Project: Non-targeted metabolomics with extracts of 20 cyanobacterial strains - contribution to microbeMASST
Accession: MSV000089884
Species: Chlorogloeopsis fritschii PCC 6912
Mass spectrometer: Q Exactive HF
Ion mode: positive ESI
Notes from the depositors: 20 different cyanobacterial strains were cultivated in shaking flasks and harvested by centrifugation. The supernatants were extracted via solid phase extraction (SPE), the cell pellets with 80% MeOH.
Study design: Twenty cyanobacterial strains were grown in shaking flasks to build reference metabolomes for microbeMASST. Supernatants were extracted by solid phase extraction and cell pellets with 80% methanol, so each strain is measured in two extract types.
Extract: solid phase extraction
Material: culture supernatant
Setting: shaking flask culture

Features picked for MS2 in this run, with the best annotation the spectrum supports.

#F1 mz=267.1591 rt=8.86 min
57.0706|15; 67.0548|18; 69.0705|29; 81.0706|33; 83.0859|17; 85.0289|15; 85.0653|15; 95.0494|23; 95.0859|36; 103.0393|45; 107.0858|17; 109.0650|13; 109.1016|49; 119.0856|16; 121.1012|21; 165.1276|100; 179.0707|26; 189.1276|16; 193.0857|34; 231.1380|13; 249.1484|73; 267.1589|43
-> Composition C15H23O4+; not identified further. Confidence 1.00.
Peak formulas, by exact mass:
  57.0706 C4H9+
  67.0548 C5H7+
  69.0705 C5H9+
  81.0706 C6H9+
  83.0859 C6H11+
  85.0289 C4H5O2+
  85.0653 C5H9O+
  95.0494 C6H7O+
  95.0859 C7H11+
  103.0393 C4H7O3+
  107.0858 C8H11+
  109.0650 C7H9O+
  109.1016 C8H13+
  119.0856 C9H11+
  121.1012 C9H13+
  165.1276 C11H17O+
  179.0707 C10H11O3+
  189.1276 C13H17O+
  193.0857 C11H13O3+
  231.1380 C15H19O2+
  249.1484 C15H21O3+
  267.1589 C15H23O4+ precursor

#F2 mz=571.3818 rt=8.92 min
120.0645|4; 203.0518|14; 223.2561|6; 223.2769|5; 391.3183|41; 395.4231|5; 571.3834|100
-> No confident match or formula.

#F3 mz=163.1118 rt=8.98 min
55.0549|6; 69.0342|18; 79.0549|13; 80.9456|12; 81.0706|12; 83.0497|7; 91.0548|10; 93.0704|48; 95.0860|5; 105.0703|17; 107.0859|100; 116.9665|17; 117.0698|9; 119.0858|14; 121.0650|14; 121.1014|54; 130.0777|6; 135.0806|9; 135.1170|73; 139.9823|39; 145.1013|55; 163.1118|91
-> Composition C11H15O+; not identified further. Confidence 1.00.
Peak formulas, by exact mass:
  55.0549 C4H7+
  69.0342 C4H5O+
  79.0549 C6H7+
  81.0706 C6H9+
  83.0497 C5H7O+
  91.0548 C7H7+
  93.0704 C7H9+
  95.0860 C7H11+
  105.0703 C8H9+
  107.0859 C8H11+
  117.0698 C9H9+
  119.0858 C9H11+
  121.0650 C8H9O+
  121.1014 C9H13+
  135.0806 C9H11O+
  135.1170 C10H15+
  145.1013 C11H13+
  163.1118 C11H15O+ precursor

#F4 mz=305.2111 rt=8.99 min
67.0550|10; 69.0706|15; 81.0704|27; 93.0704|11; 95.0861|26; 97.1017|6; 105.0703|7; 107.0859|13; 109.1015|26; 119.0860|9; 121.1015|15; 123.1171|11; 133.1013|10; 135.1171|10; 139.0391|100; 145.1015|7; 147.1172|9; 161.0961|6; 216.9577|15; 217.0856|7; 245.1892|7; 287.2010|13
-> Composition C19H29O3+; not identified further. Confidence 0.99.
Peak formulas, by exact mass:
  67.0550 C5H7+
  69.0706 C5H9+
  81.0704 C6H9+
  93.0704 C7H9+
  95.0861 C7H11+
  97.1017 C7H13+
  105.0703 C8H9+
  107.0859 C8H11+
  109.1015 C8H13+
  119.0860 C9H11+
  121.1015 C9H13+
  123.1171 C9H15+
  133.1013 C10H13+
  135.1171 C10H15+
  139.0391 C7H7O3+
  145.1015 C11H13+
  147.1172 C11H15+
  161.0961 C11H13O+
  287.2010 C19H27O2+

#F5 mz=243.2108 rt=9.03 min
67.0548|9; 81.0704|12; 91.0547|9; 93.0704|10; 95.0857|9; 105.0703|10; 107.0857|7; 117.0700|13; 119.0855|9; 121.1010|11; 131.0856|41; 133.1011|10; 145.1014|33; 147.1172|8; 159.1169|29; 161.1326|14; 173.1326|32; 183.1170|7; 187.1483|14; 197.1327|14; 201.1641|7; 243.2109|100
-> Composition C18H27+; not identified further. Confidence 1.00.
Peak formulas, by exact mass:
  67.0548 C5H7+
  81.0704 C6H9+
  91.0547 C7H7+
  93.0704 C7H9+
  95.0857 C7H11+
  105.0703 C8H9+
  107.0857 C8H11+
  117.0700 C9H9+
  119.0855 C9H11+
  121.1010 C9H13+
  131.0856 C10H11+
  133.1011 C10H13+
  145.1014 C11H13+
  147.1172 C11H15+
  159.1169 C12H15+
  161.1326 C12H17+
  173.1326 C13H17+
  187.1483 C14H19+
  201.1641 C15H21+
  243.2109 C18H27+ precursor

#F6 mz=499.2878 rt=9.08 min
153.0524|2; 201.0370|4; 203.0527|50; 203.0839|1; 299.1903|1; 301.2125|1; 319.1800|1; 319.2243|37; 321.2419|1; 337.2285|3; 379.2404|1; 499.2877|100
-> Ion C24H44NaO9+, likely [M+Na]+ of C24H44O9; structure open. Likely class: Fatty Acyls. Confidence 0.97.
Peak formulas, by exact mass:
  153.0524 C6H10NaO3+
  201.0370 C6H10NaO6+
  203.0527 C6H12NaO6+
  319.2243 C18H32NaO3+
  499.2877 C24H44NaO9+ precursor

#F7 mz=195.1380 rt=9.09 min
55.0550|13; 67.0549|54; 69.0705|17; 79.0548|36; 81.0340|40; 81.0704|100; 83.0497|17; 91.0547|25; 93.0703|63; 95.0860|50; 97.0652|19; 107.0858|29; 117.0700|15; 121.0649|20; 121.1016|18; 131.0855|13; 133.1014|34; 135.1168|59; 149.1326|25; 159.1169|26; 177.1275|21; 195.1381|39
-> Composition C12H19O2+; not identified further. Confidence 1.00.
Peak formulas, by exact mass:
  55.0550 C4H7+
  67.0549 C5H7+
  69.0705 C5H9+
  79.0548 C6H7+
  81.0340 C5H5O+
  81.0704 C6H9+
  83.0497 C5H7O+
  91.0547 C7H7+
  93.0703 C7H9+
  95.0860 C7H11+
  97.0652 C6H9O+
  107.0858 C8H11+
  117.0700 C9H9+
  121.0649 C8H9O+
  121.1016 C9H13+
  131.0855 C10H11+
  133.1014 C10H13+
  135.1168 C10H15+
  149.1326 C11H17+
  159.1169 C12H15+
  177.1275 C12H17O+
  195.1381 C12H19O2+ precursor

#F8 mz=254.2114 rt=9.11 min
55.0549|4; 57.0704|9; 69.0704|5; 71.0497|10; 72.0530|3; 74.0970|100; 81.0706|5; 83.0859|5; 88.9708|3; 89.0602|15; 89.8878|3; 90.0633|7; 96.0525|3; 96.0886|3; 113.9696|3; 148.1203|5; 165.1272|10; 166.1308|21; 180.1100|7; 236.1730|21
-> Composition C15H28NO2+; not identified further. Confidence 0.94.
Peak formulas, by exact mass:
  55.0549 C4H7+
  57.0704 C4H9+
  69.0704 C5H9+
  71.0497 C4H7O+
  81.0706 C6H9+
  83.0859 C6H11+
  165.1272 C11H17O+

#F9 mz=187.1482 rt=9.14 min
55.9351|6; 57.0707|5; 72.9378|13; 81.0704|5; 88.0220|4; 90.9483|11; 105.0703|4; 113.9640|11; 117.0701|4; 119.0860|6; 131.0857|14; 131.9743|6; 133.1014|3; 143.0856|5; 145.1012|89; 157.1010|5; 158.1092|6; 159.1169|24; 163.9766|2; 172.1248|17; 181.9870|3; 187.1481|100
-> Composition C14H19+; not identified further. Confidence 1.00.
Peak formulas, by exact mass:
  57.0707 C4H9+
  81.0704 C6H9+
  105.0703 C8H9+
  117.0701 C9H9+
  119.0860 C9H11+
  131.0857 C10H11+
  143.0856 C11H11+
  145.1012 C11H13+
  157.1010 C12H13+
  159.1169 C12H15+
  172.1248 C13H16+•
  187.1481 C14H19+ precursor

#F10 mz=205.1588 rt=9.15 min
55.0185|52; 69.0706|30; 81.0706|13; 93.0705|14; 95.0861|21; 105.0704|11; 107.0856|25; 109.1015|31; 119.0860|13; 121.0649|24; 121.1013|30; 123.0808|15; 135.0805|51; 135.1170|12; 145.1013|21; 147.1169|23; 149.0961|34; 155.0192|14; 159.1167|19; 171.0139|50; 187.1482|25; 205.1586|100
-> Composition C14H21O+; not identified further. Confidence 1.00.
Peak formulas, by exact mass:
  55.0185 C3H3O+
  69.0706 C5H9+
  81.0706 C6H9+
  93.0705 C7H9+
  95.0861 C7H11+
  105.0704 C8H9+
  107.0856 C8H11+
  109.1015 C8H13+
  119.0860 C9H11+
  121.0649 C8H9O+
  121.1013 C9H13+
  123.0808 C8H11O+
  135.0805 C9H11O+
  135.1170 C10H15+
  145.1013 C11H13+
  147.1169 C11H15+
  149.0961 C10H13O+
  159.1167 C12H15+
  187.1482 C14H19+
  205.1586 C14H21O+ precursor

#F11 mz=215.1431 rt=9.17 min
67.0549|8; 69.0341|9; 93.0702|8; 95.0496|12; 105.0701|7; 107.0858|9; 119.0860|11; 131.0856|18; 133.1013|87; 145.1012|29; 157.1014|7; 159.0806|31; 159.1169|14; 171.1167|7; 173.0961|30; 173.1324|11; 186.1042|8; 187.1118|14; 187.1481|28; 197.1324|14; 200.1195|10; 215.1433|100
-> Composition C15H19O+; not identified further. Confidence 1.00.
Peak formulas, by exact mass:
  67.0549 C5H7+
  69.0341 C4H5O+
  93.0702 C7H9+
  95.0496 C6H7O+
  105.0701 C8H9+
  107.0858 C8H11+
  119.0860 C9H11+
  131.0856 C10H11+
  133.1013 C10H13+
  145.1012 C11H13+
  157.1014 C12H13+
  159.0806 C11H11O+
  159.1169 C12H15+
  171.1167 C13H15+
  173.0961 C12H13O+
  173.1324 C13H17+
  187.1118 C13H15O+
  187.1481 C14H19+
  197.1324 C15H17+
  200.1195 C14H16O+•
  215.1433 C15H19O+ precursor

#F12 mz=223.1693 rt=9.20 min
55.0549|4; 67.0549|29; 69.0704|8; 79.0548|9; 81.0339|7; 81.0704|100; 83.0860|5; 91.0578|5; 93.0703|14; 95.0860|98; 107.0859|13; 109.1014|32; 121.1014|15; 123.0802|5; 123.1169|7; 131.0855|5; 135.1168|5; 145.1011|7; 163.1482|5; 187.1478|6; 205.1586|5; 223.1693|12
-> Composition C14H23O2+; not identified further. Confidence 1.00.
Peak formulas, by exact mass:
  55.0549 C4H7+
  67.0549 C5H7+
  69.0704 C5H9+
  79.0548 C6H7+
  81.0339 C5H5O+
  81.0704 C6H9+
  83.0860 C6H11+
  93.0703 C7H9+
  95.0860 C7H11+
  107.0859 C8H11+
  109.1014 C8H13+
  121.1014 C9H13+
  123.0802 C8H11O+
  123.1169 C9H15+
  135.1168 C10H15+
  145.1011 C11H13+
  163.1482 C12H19+
  187.1478 C14H19+
  205.1586 C14H21O+
  223.1693 C14H23O2+ precursor

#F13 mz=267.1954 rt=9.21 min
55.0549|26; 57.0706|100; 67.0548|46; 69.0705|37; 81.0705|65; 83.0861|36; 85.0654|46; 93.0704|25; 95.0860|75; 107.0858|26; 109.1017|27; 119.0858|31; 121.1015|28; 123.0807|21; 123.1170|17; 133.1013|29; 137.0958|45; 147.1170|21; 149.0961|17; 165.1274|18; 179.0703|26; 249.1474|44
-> Composition C16H27O3+; not identified further. Confidence 0.99.
Peak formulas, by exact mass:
  55.0549 C4H7+
  57.0706 C4H9+
  67.0548 C5H7+
  69.0705 C5H9+
  81.0705 C6H9+
  83.0861 C6H11+
  85.0654 C5H9O+
  93.0704 C7H9+
  95.0860 C7H11+
  107.0858 C8H11+
  109.1017 C8H13+
  119.0858 C9H11+
  121.1015 C9H13+
  123.0807 C8H11O+
  123.1170 C9H15+
  133.1013 C10H13+
  137.0958 C9H13O+
  147.1170 C11H15+
  149.0961 C10H13O+
  165.1274 C11H17O+

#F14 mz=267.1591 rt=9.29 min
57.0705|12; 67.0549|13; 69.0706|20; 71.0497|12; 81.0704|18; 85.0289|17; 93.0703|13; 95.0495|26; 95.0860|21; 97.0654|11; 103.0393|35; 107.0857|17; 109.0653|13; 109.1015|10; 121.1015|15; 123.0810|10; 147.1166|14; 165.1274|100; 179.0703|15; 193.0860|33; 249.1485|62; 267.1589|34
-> Composition C15H23O4+; not identified further. Confidence 1.00.
Peak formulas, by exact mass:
  57.0705 C4H9+
  67.0549 C5H7+
  69.0706 C5H9+
  71.0497 C4H7O+
  81.0704 C6H9+
  85.0289 C4H5O2+
  93.0703 C7H9+
  95.0495 C6H7O+
  95.0860 C7H11+
  97.0654 C6H9O+
  103.0393 C4H7O3+
  107.0857 C8H11+
  109.0653 C7H9O+
  109.1015 C8H13+
  121.1015 C9H13+
  123.0810 C8H11O+
  147.1166 C11H15+
  165.1274 C11H17O+
  179.0703 C10H11O3+
  193.0860 C11H13O3+
  249.1485 C15H21O3+
  267.1589 C15H23O4+ precursor

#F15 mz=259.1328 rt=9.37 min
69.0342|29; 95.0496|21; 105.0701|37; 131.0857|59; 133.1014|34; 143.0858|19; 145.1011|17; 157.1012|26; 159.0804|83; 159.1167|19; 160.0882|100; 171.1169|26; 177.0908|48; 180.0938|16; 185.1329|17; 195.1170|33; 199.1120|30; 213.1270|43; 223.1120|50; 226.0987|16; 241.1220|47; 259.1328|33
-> Composition C16H19O3+; not identified further. Confidence 0.99.
Peak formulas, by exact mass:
  69.0342 C4H5O+
  95.0496 C6H7O+
  105.0701 C8H9+
  131.0857 C10H11+
  133.1014 C10H13+
  143.0858 C11H11+
  145.1011 C11H13+
  157.1012 C12H13+
  159.0804 C11H11O+
  159.1167 C12H15+
  160.0882 C11H12O+•
  171.1169 C13H15+
  177.0908 C11H13O2+
  180.0938 C14H12+•
  185.1329 C14H17+
  195.1170 C15H15+
  199.1120 C14H15O+
  223.1120 C16H15O+
  226.0987 C15H14O2+•
  241.1220 C16H17O2+
  259.1328 C16H19O3+ precursor

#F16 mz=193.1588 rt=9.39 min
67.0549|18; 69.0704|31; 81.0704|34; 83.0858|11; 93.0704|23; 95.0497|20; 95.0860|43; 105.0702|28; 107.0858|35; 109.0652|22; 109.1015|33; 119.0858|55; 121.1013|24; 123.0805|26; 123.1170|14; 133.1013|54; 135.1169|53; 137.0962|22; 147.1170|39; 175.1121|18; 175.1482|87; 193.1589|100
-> Ion C13H21O+, likely [M+H]+ of C13H20O; structure open. Confidence 0.75.
Peak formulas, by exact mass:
  67.0549 C5H7+
  69.0704 C5H9+
  81.0704 C6H9+
  83.0858 C6H11+
  93.0704 C7H9+
  95.0497 C6H7O+
  95.0860 C7H11+
  105.0702 C8H9+
  107.0858 C8H11+
  109.0652 C7H9O+
  109.1015 C8H13+
  119.0858 C9H11+
  121.1013 C9H13+
  123.0805 C8H11O+
  123.1170 C9H15+
  133.1013 C10H13+
  135.1169 C10H15+
  137.0962 C9H13O+
  147.1170 C11H15+
  175.1482 C13H19+
  193.1589 C13H21O+ precursor
Chance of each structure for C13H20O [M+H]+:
  Ionone, CC(=O)C=CC1C(C)=CCCC1(C)C: 0.05
  1-(3-methyl-6-prop-1-en-2-ylcyclohex-2-en-1-yl)propan-2-one, C=C(C)C1CCC(C)=CC1CC(C)=O: 0.05
  pseudoionone, CC(=O)C=CC=C(C)CCC=C(C)C: 0.04
  other: 0.86

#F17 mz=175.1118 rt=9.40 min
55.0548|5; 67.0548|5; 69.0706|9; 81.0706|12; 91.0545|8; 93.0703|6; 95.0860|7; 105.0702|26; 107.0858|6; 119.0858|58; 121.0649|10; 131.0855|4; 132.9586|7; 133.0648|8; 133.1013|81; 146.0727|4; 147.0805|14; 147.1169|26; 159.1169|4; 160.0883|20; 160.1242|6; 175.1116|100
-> Composition C12H15O+; not identified further. Confidence 1.00. Possibly an in-source product of F16.
Peak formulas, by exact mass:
  55.0548 C4H7+
  67.0548 C5H7+
  69.0706 C5H9+
  81.0706 C6H9+
  91.0545 C7H7+
  93.0703 C7H9+
  95.0860 C7H11+
  105.0702 C8H9+
  107.0858 C8H11+
  119.0858 C9H11+
  121.0649 C8H9O+
  131.0855 C10H11+
  133.0648 C9H9O+
  133.1013 C10H13+
  147.0805 C10H11O+
  147.1169 C11H15+
  160.0883 C11H12O+•
  175.1116 C12H15O+ precursor

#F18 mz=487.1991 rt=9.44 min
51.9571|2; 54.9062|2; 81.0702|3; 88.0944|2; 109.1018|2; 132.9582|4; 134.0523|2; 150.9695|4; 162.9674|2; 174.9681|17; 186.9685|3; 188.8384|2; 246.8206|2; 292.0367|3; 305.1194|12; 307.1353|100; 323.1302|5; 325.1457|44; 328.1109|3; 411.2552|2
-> No annotation.

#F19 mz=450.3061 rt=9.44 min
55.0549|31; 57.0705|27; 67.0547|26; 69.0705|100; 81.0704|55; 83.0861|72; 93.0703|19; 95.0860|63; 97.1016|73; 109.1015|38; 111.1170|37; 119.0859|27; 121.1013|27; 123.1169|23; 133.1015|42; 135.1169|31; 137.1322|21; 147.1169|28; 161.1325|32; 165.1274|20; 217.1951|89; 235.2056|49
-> Ion C22H44NO8+, likely [M+NH4]+ of C22H40O8; structure open. Confidence 0.94.
Peak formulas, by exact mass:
  55.0549 C4H7+
  57.0705 C4H9+
  67.0547 C5H7+
  69.0705 C5H9+
  81.0704 C6H9+
  83.0861 C6H11+
  93.0703 C7H9+
  95.0860 C7H11+
  97.1016 C7H13+
  109.1015 C8H13+
  111.1170 C8H15+
  119.0859 C9H11+
  121.1013 C9H13+
  123.1169 C9H15+
  133.1015 C10H13+
  135.1169 C10H15+
  137.1322 C10H17+
  147.1169 C11H15+
  161.1325 C12H17+
  165.1274 C11H17O+
  217.1951 C16H25+
  235.2056 C16H27O+

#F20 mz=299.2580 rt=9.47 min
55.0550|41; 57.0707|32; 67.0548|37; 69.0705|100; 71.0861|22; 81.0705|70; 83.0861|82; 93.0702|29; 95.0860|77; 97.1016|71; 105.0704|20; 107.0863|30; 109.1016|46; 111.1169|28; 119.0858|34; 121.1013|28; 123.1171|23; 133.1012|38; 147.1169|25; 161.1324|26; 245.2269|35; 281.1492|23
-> Composition C18H35O3+; not identified further. Confidence 1.00.
Peak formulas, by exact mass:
  55.0550 C4H7+
  57.0707 C4H9+
  67.0548 C5H7+
  69.0705 C5H9+
  71.0861 C5H11+
  81.0705 C6H9+
  83.0861 C6H11+
  93.0702 C7H9+
  95.0860 C7H11+
  97.1016 C7H13+
  105.0704 C8H9+
  107.0863 C8H11+
  109.1016 C8H13+
  111.1169 C8H15+
  119.0858 C9H11+
  121.1013 C9H13+
  123.1171 C9H15+
  133.1012 C10H13+
  147.1169 C11H15+
  161.1324 C12H17+
  245.2269 C18H29+
